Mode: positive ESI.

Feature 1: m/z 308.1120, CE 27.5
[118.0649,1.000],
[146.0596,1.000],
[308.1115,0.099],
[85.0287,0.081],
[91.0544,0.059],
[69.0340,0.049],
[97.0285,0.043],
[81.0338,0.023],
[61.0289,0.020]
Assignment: Ion formula C15H18NO6+; adduct and structure open.
Annotated peaks: m/z 69.0340 C4H5O+ | m/z 85.0287 C4H5O2+ | m/z 91.0544 C7H7+ | m/z 97.0285 C5H5O2+ | m/z 118.0649 C8H8N+ | m/z 146.0596 C9H8NO+ | m/z 308.1115 C15H18NO6+ (precursor)

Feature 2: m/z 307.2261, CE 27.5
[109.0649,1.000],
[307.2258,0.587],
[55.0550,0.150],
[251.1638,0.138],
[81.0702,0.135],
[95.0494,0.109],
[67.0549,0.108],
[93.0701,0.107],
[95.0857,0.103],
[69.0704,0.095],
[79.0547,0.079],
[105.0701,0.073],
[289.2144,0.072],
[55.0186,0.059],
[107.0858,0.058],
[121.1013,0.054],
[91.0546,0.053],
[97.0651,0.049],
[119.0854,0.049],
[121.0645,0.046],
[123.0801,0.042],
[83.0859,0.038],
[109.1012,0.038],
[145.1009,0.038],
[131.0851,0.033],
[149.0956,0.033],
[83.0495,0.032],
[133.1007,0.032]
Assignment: Ion formula C19H31O3+; adduct and structure open.
Annotated peaks: m/z 55.0186 C3H3O+ | m/z 55.0550 C4H7+ | m/z 67.0549 C5H7+ | m/z 69.0704 C5H9+ | m/z 79.0547 C6H7+ | m/z 81.0702 C6H9+ | m/z 91.0546 C7H7+ | m/z 93.0701 C7H9+ | m/z 95.0494 C6H7O+ | m/z 95.0857 C7H11+ | m/z 97.0651 C6H9O+ | m/z 105.0701 C8H9+ | m/z 107.0858 C8H11+ | m/z 109.0649 C7H9O+ | m/z 119.0854 C9H11+ | m/z 121.0645 C8H9O+ | m/z 121.1013 C9H13+ | m/z 123.0801 C8H11O+ | m/z 251.1638 C15H23O3+ (C4H8 lost) | m/z 307.2258 C19H31O3+ (precursor)

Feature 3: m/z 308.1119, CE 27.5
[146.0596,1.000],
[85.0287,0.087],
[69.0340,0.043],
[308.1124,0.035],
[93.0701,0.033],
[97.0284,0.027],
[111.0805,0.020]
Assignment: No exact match. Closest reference: Glucopyranose, 1-O-[(2E)-3-(2-hydroxyphenyl)-1-oxo-2-propen-1-yl]-, O=C(C=Cc1ccccc1O)OC1OC(CO)C(O)C(O)C1O ([M+H-H2O]+ 309.0969), shifted by -0.9840 (+HN -O). Ion formula C15H18NO6+. The scaffold is a hypothesis. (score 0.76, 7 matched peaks).
Annotated peaks: m/z 69.0340 C4H5O+ | m/z 85.0287 C4H5O2+ | m/z 146.0596 C9H8NO+ | m/z 308.1124 C15H18NO6+ (precursor)

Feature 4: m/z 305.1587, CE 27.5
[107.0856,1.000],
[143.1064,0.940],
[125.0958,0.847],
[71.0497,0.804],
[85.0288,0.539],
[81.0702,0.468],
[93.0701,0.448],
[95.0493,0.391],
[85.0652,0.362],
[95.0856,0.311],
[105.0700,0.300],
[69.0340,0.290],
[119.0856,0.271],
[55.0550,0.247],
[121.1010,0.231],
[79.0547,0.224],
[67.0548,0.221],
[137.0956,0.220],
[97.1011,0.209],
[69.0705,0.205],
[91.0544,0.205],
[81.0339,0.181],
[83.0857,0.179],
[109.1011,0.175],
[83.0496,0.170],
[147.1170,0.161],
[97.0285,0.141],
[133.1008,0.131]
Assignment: Level 3: related to the [M+H]+ ion of Megastigm-5-en-4-one 9-glucoside, CC1=C(CCC(C)OC2OC(CO)C(O)C(O)C2O)C(C)(C)CCC1=O, with -C5H8 (-68.0626 Da). So [M+H]+ of C14H24O7. The scaffold is a hypothesis.
Annotated peaks: m/z 55.0550 C4H7+ | m/z 67.0548 C5H7+ | m/z 69.0340 C4H5O+ | m/z 69.0705 C5H9+ | m/z 71.0497 C4H7O+ | m/z 79.0547 C6H7+ | m/z 81.0702 C6H9+ | m/z 83.0496 C5H7O+ | m/z 83.0857 C6H11+ | m/z 85.0288 C4H5O2+ | m/z 91.0544 C7H7+ | m/z 93.0701 C7H9+ | m/z 95.0493 C6H7O+ | m/z 95.0856 C7H11+ | m/z 97.1011 C7H13+ | m/z 105.0700 C8H9+ | m/z 107.0856 C8H11+ | m/z 109.1011 C8H13+ | m/z 119.0856 C9H11+ | m/z 121.1010 C9H13+ | m/z 125.0958 C8H13O+ | m/z 133.1008 C10H13+ | m/z 137.0956 C9H13O+ | m/z 143.1064 C8H15O2+ | m/z 147.1170 C11H15+

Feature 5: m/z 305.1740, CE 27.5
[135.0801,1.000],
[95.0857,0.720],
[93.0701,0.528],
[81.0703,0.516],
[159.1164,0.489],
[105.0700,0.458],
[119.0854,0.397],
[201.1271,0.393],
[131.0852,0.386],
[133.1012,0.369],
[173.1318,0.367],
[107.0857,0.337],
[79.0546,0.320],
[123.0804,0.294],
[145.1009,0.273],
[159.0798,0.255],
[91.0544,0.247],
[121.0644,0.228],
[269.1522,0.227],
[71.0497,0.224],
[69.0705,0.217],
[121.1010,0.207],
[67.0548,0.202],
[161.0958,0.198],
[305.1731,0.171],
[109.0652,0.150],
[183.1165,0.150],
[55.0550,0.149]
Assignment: Ion formula C18H25O4+; adduct and structure open.
Annotated peaks: m/z 55.0550 C4H7+ | m/z 67.0548 C5H7+ | m/z 69.0705 C5H9+ | m/z 71.0497 C4H7O+ | m/z 79.0546 C6H7+ | m/z 81.0703 C6H9+ | m/z 91.0544 C7H7+ | m/z 93.0701 C7H9+ | m/z 95.0857 C7H11+ | m/z 105.0700 C8H9+ | m/z 107.0857 C8H11+ | m/z 109.0652 C7H9O+ | m/z 119.0854 C9H11+ | m/z 121.0644 C8H9O+ | m/z 121.1010 C9H13+ | m/z 123.0804 C8H11O+ | m/z 131.0852 C10H11+ | m/z 133.1012 C10H13+ | m/z 135.0801 C9H11O+ | m/z 145.1009 C11H13+ | m/z 159.0798 C11H11O+ | m/z 159.1164 C12H15+ | m/z 161.0958 C11H13O+ | m/z 173.1318 C13H17+ | m/z 183.1165 C14H15+ | m/z 201.1271 C14H17O+ | m/z 305.1731 C18H25O4+ (precursor)

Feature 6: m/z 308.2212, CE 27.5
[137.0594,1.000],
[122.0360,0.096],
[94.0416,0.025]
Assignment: [M+H]+ of Dihydrocapsaicin (C18H29NO3); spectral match. COc1cc(CNC(=O)CCCCCCC(C)C)ccc1O Alternative with the same formula: n-vanillyldecanamide (CCCCCCCCCC(=O)NCc1ccc(O)c(OC)c1).
Annotated peaks: m/z 137.0594 C8H9O2+

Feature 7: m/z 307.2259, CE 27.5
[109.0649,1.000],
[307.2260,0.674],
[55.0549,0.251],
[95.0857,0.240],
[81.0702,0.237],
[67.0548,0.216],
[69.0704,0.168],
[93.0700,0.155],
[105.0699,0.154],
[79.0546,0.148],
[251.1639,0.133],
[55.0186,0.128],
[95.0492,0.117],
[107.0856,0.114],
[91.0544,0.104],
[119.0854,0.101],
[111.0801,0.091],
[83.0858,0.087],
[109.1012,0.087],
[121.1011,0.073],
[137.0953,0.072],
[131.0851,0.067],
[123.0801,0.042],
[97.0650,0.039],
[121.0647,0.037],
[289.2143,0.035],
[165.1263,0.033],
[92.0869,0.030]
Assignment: Ion formula C19H31O3+; adduct and structure open.
Annotated peaks: m/z 55.0186 C3H3O+ | m/z 55.0549 C4H7+ | m/z 67.0548 C5H7+ | m/z 69.0704 C5H9+ | m/z 79.0546 C6H7+ | m/z 81.0702 C6H9+ | m/z 83.0858 C6H11+ | m/z 91.0544 C7H7+ | m/z 93.0700 C7H9+ | m/z 95.0492 C6H7O+ | m/z 95.0857 C7H11+ | m/z 105.0699 C8H9+ | m/z 107.0856 C8H11+ | m/z 109.0649 C7H9O+ | m/z 109.1012 C8H13+ | m/z 111.0801 C7H11O+ | m/z 119.0854 C9H11+ | m/z 121.1011 C9H13+ | m/z 123.0801 C8H11O+ | m/z 131.0851 C10H11+ | m/z 137.0953 C9H13O+ | m/z 251.1639 C15H23O3+ (C4H8 lost) | m/z 307.2260 C19H31O3+ (precursor)

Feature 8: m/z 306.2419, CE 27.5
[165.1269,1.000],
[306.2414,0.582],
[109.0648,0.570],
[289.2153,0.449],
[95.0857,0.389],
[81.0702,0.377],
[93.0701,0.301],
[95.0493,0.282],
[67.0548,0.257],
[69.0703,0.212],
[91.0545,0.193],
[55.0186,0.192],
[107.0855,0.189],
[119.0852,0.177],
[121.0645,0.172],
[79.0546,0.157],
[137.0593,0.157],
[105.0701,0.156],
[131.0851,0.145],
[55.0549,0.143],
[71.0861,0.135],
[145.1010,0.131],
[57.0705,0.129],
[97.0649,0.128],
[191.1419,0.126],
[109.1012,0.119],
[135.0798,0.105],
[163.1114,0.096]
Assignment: Ion formula probably C19H32NO2+.
Annotated peaks: m/z 55.0186 C3H3O+ | m/z 55.0549 C4H7+ | m/z 57.0705 C4H9+ | m/z 67.0548 C5H7+ | m/z 69.0703 C5H9+ | m/z 71.0861 C5H11+ | m/z 79.0546 C6H7+ | m/z 81.0702 C6H9+ | m/z 91.0545 C7H7+ | m/z 93.0701 C7H9+ | m/z 95.0493 C6H7O+ | m/z 95.0857 C7H11+ | m/z 97.0649 C6H9O+ | m/z 105.0701 C8H9+ | m/z 107.0855 C8H11+ | m/z 109.0648 C7H9O+ | m/z 109.1012 C8H13+ | m/z 119.0852 C9H11+ | m/z 121.0645 C8H9O+ | m/z 131.0851 C10H11+ | m/z 135.0798 C9H11O+ | m/z 137.0593 C8H9O2+ | m/z 145.1010 C11H13+ | m/z 163.1114 C11H15O+ | m/z 165.1269 C11H17O+ | m/z 191.1419 C13H19O+ | m/z 289.2153 C19H29O2+ (NH3 lost) | m/z 306.2414 C19H32NO2+ (precursor)

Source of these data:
Study organism: Nerium oleander
Instrument: Q Exactive
Title: Reference metabolome of Nerium oleander, several tissues, redundant spectra removed
